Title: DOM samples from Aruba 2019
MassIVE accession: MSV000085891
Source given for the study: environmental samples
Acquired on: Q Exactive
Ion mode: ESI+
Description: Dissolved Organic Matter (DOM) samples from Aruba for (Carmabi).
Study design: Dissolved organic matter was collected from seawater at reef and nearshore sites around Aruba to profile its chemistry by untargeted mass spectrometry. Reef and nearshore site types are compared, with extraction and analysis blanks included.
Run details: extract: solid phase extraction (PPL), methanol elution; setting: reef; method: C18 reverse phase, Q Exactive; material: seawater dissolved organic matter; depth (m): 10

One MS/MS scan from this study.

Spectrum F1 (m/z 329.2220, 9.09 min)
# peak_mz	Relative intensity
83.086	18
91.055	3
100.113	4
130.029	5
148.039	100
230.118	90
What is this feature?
Likely formula C20H28N2O2 ([M+H]+, ion C20H29N2O2+). Confidence 0.88.
Structure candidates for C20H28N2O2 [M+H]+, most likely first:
1-N,2-N-dicyclohexylbenzene-1,2-dicarboxamide, O=C(NC1CCCCC1)c1ccccc1C(=O)NC1CCCCC1: 28%
CC(C)(C)C1COC(c2cccc(C3=NC(C(C)(C)C)CO3)c2)=N1: 8%
something else: 64%
Annotated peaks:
230.118 C14H16NO2+ (loss of C6H13N)
148.039 C8H6NO2+
83.086 C6H11+
